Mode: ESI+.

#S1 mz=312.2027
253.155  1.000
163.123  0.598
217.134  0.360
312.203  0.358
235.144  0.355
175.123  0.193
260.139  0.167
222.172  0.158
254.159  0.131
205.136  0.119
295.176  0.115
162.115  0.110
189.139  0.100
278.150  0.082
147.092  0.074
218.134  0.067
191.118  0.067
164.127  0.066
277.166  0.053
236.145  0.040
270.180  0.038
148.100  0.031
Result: Tentative composition C14H26N5O3+. (p = 0.59). Retention time: 0.8 min.
Peak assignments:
m/z 147.092 C9H11N2+
m/z 162.115 C10H14N2+•
m/z 163.123 C10H15N2+
m/z 175.123 C11H15N2+
m/z 189.139 C12H17N2+
m/z 191.118 C11H15N2O+
m/z 217.134 C13H17N2O+
m/z 222.172 C11H20N5+
m/z 235.144 C13H19N2O2+
m/z 253.155 C13H21N2O3+
m/z 277.166 C14H21N4O2+
m/z 295.176 C14H23N4O3+
m/z 312.203 precursor

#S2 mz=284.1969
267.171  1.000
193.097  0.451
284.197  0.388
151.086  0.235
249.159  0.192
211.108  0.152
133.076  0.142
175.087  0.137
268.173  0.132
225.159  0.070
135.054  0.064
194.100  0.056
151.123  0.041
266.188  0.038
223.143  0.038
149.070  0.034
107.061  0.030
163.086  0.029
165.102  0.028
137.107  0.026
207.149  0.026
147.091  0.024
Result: Ion formula C14H26N3O3+; adduct and structure open. (p = 0.93). Retention time: 0.8 min.
Peak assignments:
m/z 133.076 C8H9N2+
m/z 135.054 C7H7N2O+
m/z 151.086 C8H11N2O+
m/z 151.123 C9H15N2+
m/z 211.108 C10H15N2O3+
m/z 225.159 C12H21N2O2+
m/z 249.159 C14H21N2O2+
m/z 267.171 C14H23N2O3+
m/z 284.197 precursor

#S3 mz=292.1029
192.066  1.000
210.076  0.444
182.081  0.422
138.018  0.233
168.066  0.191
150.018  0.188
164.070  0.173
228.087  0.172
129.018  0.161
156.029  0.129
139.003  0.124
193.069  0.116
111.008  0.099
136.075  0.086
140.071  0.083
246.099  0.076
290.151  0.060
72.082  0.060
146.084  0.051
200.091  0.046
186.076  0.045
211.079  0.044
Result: Ion formula C11H18NO8+; adduct and structure open. (p = 1.00). Retention time: 0.8 min.
Peak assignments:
m/z 111.008 C5H3O3+
m/z 129.018 C5H5O4+
m/z 136.075 C8H10NO+
m/z 138.018 C6H4NO3+
m/z 140.071 C7H10NO2+
m/z 150.018 C7H4NO3+
m/z 156.029 C6H6NO4+
m/z 164.070 C9H10NO2+
m/z 168.066 C8H10NO3+
m/z 182.081 C9H12NO3+
m/z 186.076 C8H12NO4+
m/z 192.066 C10H10NO3+
m/z 200.091 C9H14NO4+
m/z 210.076 C10H12NO4+
m/z 228.087 C10H14NO5+

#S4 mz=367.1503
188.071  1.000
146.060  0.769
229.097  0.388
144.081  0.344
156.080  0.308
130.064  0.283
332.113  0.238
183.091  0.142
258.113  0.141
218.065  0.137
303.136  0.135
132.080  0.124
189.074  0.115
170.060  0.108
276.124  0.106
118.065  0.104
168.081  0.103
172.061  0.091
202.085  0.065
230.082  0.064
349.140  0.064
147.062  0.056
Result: Neutral formula C17H22N2O7 ([M+H]+); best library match 1-beta-D-Glucopyranosyl-L-tryptophan, SMILES NC(Cc1cn(C2OC(CO)C(O)C(O)C2O)c2ccccc12)C(=O)O. Retention time: 0.9 min.
Peak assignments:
m/z 118.065 C8H8N+
m/z 130.064 C9H8N+ indolylmethyl (quinolinium)
m/z 132.080 C9H10N+
m/z 144.081 C10H10N+
m/z 146.060 C9H8NO+
m/z 156.080 C11H10N+
m/z 168.081 C12H10N+
m/z 170.060 C11H8NO+
m/z 172.061 C7H10NO4+
m/z 183.091 C12H11N2+
m/z 188.071 C11H10NO2+
m/z 202.085 C12H12NO2+
m/z 218.065 C8H12NO6+
m/z 229.097 C13H13N2O2+
m/z 230.082 C13H12NO3+
m/z 258.113 C15H16NO3+
m/z 276.124 C15H18NO4+
m/z 332.113 C17H18NO6+

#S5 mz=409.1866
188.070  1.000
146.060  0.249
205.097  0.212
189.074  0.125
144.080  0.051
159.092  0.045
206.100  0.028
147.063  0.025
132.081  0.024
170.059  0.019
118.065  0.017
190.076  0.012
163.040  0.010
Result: Ion formula C22H25N4O4+; adduct and structure open. Likely class: Indoles and derivatives. (p = 0.99). Retention time: 0.9 min.
Peak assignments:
m/z 144.080 C10H10N+
m/z 146.060 C9H8NO+
m/z 159.092 C10H11N2+
m/z 188.070 C11H10NO2+
m/z 205.097 C11H13N2O2+
Candidates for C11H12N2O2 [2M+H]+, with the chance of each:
Tryptophan, NC(Cc1c[nH]c2ccccc12)C(=O)O (30%)
none of these (70%)

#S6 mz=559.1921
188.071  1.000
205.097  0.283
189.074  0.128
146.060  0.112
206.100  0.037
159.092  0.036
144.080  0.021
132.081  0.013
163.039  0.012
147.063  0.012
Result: Unknown. Retention time: 0.9 min.

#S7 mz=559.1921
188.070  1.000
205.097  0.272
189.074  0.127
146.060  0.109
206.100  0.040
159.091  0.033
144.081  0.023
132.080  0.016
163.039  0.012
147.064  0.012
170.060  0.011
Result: No confident match or formula. Retention time: 0.9 min.

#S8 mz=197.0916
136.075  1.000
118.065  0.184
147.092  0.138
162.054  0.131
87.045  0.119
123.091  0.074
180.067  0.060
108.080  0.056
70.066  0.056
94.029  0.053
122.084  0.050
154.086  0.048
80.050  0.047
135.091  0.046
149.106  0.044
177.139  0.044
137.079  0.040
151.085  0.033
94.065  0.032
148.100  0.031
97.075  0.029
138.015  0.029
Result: C9H13N2O3+; most likely C9H12N2O3 as [M+H]+. No structure assigned. (p = 0.89). Retention time: 0.9 min.
Peak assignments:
m/z 70.066 C4H8N+
m/z 80.050 C5H6N+
m/z 94.029 C5H4NO+
m/z 108.080 C7H10N+
m/z 118.065 C8H8N+
m/z 123.091 C7H11N2+
m/z 135.091 C8H11N2+
m/z 136.075 C8H10NO+
m/z 154.086 C8H12NO2+
m/z 162.054 C9H8NO2+

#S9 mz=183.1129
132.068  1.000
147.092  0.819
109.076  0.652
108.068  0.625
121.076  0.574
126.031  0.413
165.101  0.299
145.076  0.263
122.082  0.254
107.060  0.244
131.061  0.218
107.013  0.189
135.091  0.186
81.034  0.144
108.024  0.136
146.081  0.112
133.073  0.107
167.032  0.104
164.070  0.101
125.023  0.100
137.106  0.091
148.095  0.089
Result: C9H15N2O2+; most likely C9H14N2O2 as [M+H]+. No structure assigned. (p = 0.95). Retention time: 1.0 min.
Peak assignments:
m/z 81.034 C5H5O+
m/z 107.060 C6H7N2+
m/z 108.068 C6H8N2+•
m/z 109.076 C6H9N2+
m/z 121.076 C7H9N2+
m/z 131.061 C8H7N2+
m/z 132.068 C8H8N2+•
m/z 135.091 C8H11N2+
m/z 137.106 C8H13N2+
m/z 147.092 C9H11N2+
m/z 165.101 C9H13N2O+

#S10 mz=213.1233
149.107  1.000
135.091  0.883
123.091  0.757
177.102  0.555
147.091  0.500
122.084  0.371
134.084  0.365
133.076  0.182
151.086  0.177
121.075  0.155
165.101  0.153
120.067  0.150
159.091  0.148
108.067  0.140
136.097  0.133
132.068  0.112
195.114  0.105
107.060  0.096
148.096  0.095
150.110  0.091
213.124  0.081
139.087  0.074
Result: C10H17N2O3+; most likely C10H16N2O3 as [M+H]+. No structure assigned. (p = 0.98). Retention time: 1.0 min.
Peak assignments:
m/z 107.060 C6H7N2+
m/z 108.067 C6H8N2+•
m/z 120.067 C7H8N2+•
m/z 121.075 C7H9N2+
m/z 122.084 C7H10N2+•
m/z 123.091 C7H11N2+
m/z 132.068 C8H8N2+•
m/z 133.076 C8H9N2+
m/z 134.084 C8H10N2+•
m/z 135.091 C8H11N2+
m/z 139.087 C7H11N2O+
m/z 147.091 C9H11N2+
m/z 149.107 C9H13N2+
m/z 151.086 C8H11N2O+
m/z 159.091 C10H11N2+
m/z 165.101 C9H13N2O+
m/z 177.102 C10H13N2O+
m/z 213.124 precursor
Candidates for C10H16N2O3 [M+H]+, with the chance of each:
4-(5,6-dimethylpyrazin-2-yl)butane-1,2,3-triol, Cc1ncc(CC(O)C(O)CO)nc1C (13%)
Cc1cnc(C)c(CC(O)C(O)CO)n1 (in silico) (6%)
Cc1cnc(CC(O)C(O)CO)c(C)n1 (in silico) (3%)
none of these (78%)

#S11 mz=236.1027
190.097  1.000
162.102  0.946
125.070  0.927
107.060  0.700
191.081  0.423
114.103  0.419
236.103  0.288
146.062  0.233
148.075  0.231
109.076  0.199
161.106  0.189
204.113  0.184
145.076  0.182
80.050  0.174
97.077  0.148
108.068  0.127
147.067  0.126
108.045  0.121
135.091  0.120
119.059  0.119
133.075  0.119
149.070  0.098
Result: Tentative composition C11H14N3O3+. (p = 0.62). Retention time: 1.0 min.
Peak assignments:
m/z 80.050 C5H6N+
m/z 97.077 C5H9N2+
m/z 107.060 C6H7N2+
m/z 108.045 C6H6NO+
m/z 108.068 C6H8N2+•
m/z 109.076 C6H9N2+
m/z 119.059 C7H7N2+
m/z 125.070 C6H9N2O+
m/z 133.075 C8H9N2+
m/z 135.091 C8H11N2+
m/z 145.076 C9H9N2+
m/z 147.067 C9H9NO+•
m/z 148.075 C9H10NO+
m/z 149.070 C8H9N2O+
m/z 161.106 C10H13N2+
m/z 162.102 C9H12N3+
m/z 190.097 C10H12N3O+
m/z 191.081 C10H11N2O2+
m/z 236.103 precursor

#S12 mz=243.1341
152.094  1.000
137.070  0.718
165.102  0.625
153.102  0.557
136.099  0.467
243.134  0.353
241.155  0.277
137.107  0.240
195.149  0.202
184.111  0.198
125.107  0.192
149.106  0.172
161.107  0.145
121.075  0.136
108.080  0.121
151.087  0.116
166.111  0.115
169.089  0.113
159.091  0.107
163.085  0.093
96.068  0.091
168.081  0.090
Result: C11H19N2O4+; most likely C11H18N2O4 as [M+H]+. No structure assigned. (p = 0.98). Retention time: 1.0 min.
Peak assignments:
m/z 108.080 C7H10N+
m/z 121.075 C7H9N2+
m/z 125.107 C7H13N2+
m/z 136.099 C8H12N2+•
m/z 137.070 C7H9N2O+
m/z 137.107 C8H13N2+
m/z 149.106 C9H13N2+
m/z 151.087 C8H11N2O+
m/z 152.094 C8H12N2O+•
m/z 153.102 C8H13N2O+
m/z 159.091 C10H11N2+
m/z 161.107 C10H13N2+
m/z 163.085 C9H11N2O+
m/z 165.102 C9H13N2O+
m/z 243.134 precursor

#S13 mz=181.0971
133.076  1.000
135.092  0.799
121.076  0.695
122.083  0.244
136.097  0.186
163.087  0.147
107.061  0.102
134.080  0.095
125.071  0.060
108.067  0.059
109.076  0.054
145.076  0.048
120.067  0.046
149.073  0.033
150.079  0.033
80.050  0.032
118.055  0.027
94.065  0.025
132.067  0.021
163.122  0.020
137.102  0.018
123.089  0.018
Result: Ion formula C9H13N2O2+; adduct and structure open. (p = 1.00). Retention time: 1.1 min.
Peak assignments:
m/z 107.061 C6H7N2+
m/z 109.076 C6H9N2+
m/z 121.076 C7H9N2+
m/z 122.083 C7H10N2+•
m/z 125.071 C6H9N2O+
m/z 133.076 C8H9N2+
m/z 135.092 C8H11N2+
m/z 145.076 C9H9N2+
m/z 163.087 C9H11N2O+

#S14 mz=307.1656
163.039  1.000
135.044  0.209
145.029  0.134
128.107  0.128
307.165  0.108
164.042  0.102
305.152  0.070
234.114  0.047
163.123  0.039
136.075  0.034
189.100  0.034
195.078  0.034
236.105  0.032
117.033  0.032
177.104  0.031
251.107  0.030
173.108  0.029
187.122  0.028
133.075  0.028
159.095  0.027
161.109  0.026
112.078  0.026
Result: C16H23N2O4+; most likely C16H22N2O4 as [M+H]+. No structure assigned. Likely class: Cinnamic acids and derivatives. (p = 0.96). Retention time: 1.1 min.
Peak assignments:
m/z 128.107 C7H14NO+
m/z 135.044 C8H7O2+
m/z 145.029 C9H5O2+
m/z 163.039 C9H7O3+
m/z 234.114 C13H16NO3+
m/z 307.165 precursor
Candidates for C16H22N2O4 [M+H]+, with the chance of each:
CCC(=O)NCCCCNC(=O)C=Cc1ccc(O)c(O)c1 (in silico) (16%)
CC(=O)NCCCCCNC(=O)C=Cc1ccc(O)c(O)c1 (in silico) (5%)
none of these (79%)

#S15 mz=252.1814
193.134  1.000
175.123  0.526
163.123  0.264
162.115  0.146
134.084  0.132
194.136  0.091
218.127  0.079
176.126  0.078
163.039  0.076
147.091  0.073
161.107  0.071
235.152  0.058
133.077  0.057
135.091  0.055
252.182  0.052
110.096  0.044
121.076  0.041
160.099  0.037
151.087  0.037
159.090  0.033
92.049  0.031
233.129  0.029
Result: C12H22N5O+; most likely C12H21N5O as [M+H]+. No structure assigned. (p = 0.92). Retention time: 1.2 min.
Peak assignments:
m/z 110.096 C7H12N+
m/z 121.076 C7H9N2+
m/z 133.077 C8H9N2+
m/z 134.084 C8H10N2+•
m/z 135.091 C8H11N2+
m/z 147.091 C9H11N2+
m/z 161.107 C10H13N2+
m/z 162.115 C10H14N2+•
m/z 163.123 C10H15N2+
m/z 175.123 C11H15N2+
m/z 193.134 C11H17N2O+
m/z 252.182 precursor

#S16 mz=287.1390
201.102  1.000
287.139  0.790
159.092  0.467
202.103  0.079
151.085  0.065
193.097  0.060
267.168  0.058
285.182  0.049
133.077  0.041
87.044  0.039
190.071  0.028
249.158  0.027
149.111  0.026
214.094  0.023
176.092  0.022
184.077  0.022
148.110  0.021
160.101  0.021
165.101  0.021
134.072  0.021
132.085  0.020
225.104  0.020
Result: C16H19N2O3+; most likely C16H18N2O3 as [M+H]+. No structure assigned. (p = 0.73). Retention time: 1.2 min.
Peak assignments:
m/z 133.077 C8H9N2+
m/z 151.085 C8H11N2O+
m/z 159.092 C10H11N2+
m/z 193.097 C10H13N2O2+
m/z 201.102 C12H13N2O+
m/z 287.139 precursor

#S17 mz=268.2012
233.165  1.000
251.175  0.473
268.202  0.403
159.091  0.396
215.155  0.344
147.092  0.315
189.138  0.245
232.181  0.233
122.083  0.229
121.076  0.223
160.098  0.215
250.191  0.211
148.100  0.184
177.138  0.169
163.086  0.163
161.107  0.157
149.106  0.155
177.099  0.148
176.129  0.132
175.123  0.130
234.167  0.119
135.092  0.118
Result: C14H26N3O2+; most likely C14H25N3O2 as [M+H]+. No structure assigned. (p = 0.85). Retention time: 1.3 min.
Peak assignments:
m/z 121.076 C7H9N2+
m/z 122.083 C7H10N2+•
m/z 135.092 C8H11N2+
m/z 147.092 C9H11N2+
m/z 148.100 C9H12N2+•
m/z 149.106 C9H13N2+
m/z 175.123 C11H15N2+
m/z 177.138 C11H17N2+
m/z 189.138 C12H17N2+
m/z 215.155 C14H19N2+
m/z 232.181 C14H22N3+
m/z 233.165 C14H21N2O+
m/z 250.191 C14H24N3O+
m/z 251.175 C14H23N2O2+
m/z 268.202 precursor

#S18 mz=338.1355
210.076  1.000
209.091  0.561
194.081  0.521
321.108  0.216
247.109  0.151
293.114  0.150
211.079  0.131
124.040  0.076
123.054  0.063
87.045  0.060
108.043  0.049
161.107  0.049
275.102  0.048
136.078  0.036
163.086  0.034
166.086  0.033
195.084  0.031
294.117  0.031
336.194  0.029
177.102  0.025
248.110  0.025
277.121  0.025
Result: Ion formula C15H20N3O6+; adduct and structure open. (p = 0.97). Retention time: 1.3 min.
Peak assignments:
m/z 87.045 C4H7O2+
m/z 123.054 C6H7N2O+
m/z 124.040 C6H6NO2+
m/z 161.107 C10H13N2+
m/z 194.081 C10H12NO3+
m/z 209.091 C10H13N2O3+
m/z 210.076 C10H12NO4+
m/z 247.109 C13H15N2O3+
m/z 275.102 C14H15N2O4+
m/z 293.114 C14H17N2O5+
m/z 321.108 C15H17N2O6+

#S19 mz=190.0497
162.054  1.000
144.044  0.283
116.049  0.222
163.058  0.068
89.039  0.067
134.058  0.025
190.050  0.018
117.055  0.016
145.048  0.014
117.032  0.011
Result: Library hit: Kynurenic acid; C10H7NO3; [M+H]+; O=C(O)c1cc(=O)c2ccccc2[nH]1. The isomer 1-oxo-1,2-dihydroisoquinoline-3-carboxylic acid (O=C(O)c1cc2ccccc2c(=O)[nH]1) fits about as well. Retention time: 1.3 min.
Peak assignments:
m/z 89.039 C7H5+
m/z 116.049 C8H6N+
m/z 117.032 C8H5O+
m/z 144.044 C9H6NO+
m/z 162.054 C9H8NO2+
m/z 190.050 precursor

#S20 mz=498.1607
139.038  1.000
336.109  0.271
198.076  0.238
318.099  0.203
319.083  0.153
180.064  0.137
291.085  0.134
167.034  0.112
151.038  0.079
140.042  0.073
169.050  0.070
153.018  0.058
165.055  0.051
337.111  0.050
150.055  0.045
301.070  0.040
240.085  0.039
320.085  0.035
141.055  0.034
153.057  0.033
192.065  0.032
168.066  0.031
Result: C22H28NO12+; most likely C22H27NO12 as [M+H]+. No structure assigned. (p = 0.92). Retention time: 1.3 min.
Peak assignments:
m/z 139.038 C7H7O3+
m/z 150.055 C8H8NO2+
m/z 151.038 C8H7O3+
m/z 153.018 C7H5O4+
m/z 165.055 C9H9O3+
m/z 167.034 C8H7O4+
m/z 169.050 C8H9O4+
m/z 180.064 C9H10NO3+
m/z 198.076 C9H12NO4+
m/z 291.085 C15H15O6+
m/z 318.099 C16H16NO6+
m/z 336.109 C16H18NO7+

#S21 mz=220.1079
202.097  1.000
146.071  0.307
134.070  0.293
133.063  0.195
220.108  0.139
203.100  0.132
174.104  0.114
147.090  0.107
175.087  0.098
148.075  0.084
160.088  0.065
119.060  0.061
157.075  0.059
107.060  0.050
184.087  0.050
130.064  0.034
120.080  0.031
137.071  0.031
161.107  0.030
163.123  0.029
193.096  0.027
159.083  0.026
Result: C11H14N3O2+; most likely C11H13N3O2 as [M+H]+. No structure assigned. (p = 0.98). Retention time: 1.4 min.
Peak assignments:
m/z 107.060 C6H7N2+
m/z 119.060 C7H7N2+
m/z 133.063 C7H7N3+•
m/z 134.070 C7H8N3+
m/z 146.071 C8H8N3+
m/z 157.075 C10H9N2+
m/z 174.104 C10H12N3+
m/z 175.087 C10H11N2O+
m/z 184.087 C11H10N3+
m/z 202.097 C11H12N3O+
m/z 220.108 precursor

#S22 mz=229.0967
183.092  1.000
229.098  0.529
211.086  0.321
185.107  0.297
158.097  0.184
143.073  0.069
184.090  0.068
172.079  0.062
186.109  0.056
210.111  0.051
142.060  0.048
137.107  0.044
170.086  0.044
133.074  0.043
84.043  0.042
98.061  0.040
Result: C13H13N2O2+; most likely C13H12N2O2 as [M+H]+. No structure assigned. (p = 0.96). Retention time: 1.5 min.
Peak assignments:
m/z 84.043 C4H6NO+
m/z 158.097 C11H12N+
m/z 183.092 C12H11N2+
m/z 185.107 C12H13N2+
m/z 211.086 C13H11N2O+
m/z 229.098 precursor

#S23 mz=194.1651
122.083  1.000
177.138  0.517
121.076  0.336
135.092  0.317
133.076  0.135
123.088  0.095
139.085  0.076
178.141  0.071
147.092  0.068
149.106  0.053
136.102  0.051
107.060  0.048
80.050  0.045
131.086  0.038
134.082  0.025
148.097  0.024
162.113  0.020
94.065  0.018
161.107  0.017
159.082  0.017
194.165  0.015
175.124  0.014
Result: C11H20N3+; most likely C11H19N3 as [M+H]+. No structure assigned. (p = 0.99). Retention time: 1.5 min.
Peak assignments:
m/z 80.050 C5H6N+
m/z 107.060 C6H7N2+
m/z 121.076 C7H9N2+
m/z 122.083 C7H10N2+•
m/z 135.092 C8H11N2+
m/z 177.138 C11H17N2+
m/z 194.165 precursor

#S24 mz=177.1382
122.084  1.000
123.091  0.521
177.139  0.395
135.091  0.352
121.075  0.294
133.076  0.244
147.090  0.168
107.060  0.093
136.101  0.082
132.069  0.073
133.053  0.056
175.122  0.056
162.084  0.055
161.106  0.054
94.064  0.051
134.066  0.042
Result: Ion formula C11H17N2+; adduct and structure open. (p = 1.00) Co-elutes with S23, which gives this ion as a fragment: possibly formed in the source. Retention time: 1.5 min.
Peak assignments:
m/z 94.064 C6H8N+
m/z 107.060 C6H7N2+
m/z 121.075 C7H9N2+
m/z 122.084 C7H10N2+•
m/z 123.091 C7H11N2+
m/z 133.076 C8H9N2+
m/z 135.091 C8H11N2+
m/z 161.106 C10H13N2+
m/z 177.139 precursor

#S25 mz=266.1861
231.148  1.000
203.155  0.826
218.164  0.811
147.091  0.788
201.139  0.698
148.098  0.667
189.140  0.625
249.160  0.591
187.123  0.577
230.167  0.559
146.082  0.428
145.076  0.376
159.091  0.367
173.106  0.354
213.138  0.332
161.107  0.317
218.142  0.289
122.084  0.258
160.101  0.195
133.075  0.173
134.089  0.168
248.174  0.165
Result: Tentative composition C14H24N3O2+. (p = 0.56). Retention time: 1.5 min.
Peak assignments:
m/z 122.084 C7H10N2+•
m/z 133.075 C8H9N2+
m/z 145.076 C9H9N2+
m/z 147.091 C9H11N2+
m/z 148.098 C9H12N2+•
m/z 161.107 C10H13N2+
m/z 173.106 C11H13N2+
m/z 187.123 C12H15N2+
m/z 189.140 C12H17N2+
m/z 201.139 C13H17N2+
m/z 203.155 C13H19N2+
m/z 213.138 C14H17N2+
m/z 218.142 C13H18N2O+•
m/z 218.164 C13H20N3+
m/z 231.148 C14H19N2O+
m/z 248.174 C14H22N3O+
m/z 249.160 C14H21N2O2+

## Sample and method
Organism: Solanum tuberosum
Acquired on: maXis
Preparation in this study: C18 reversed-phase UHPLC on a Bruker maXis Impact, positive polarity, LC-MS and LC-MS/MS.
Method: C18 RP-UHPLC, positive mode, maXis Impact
Data set: Food potato 2018
Keywords: Food, potato
Repository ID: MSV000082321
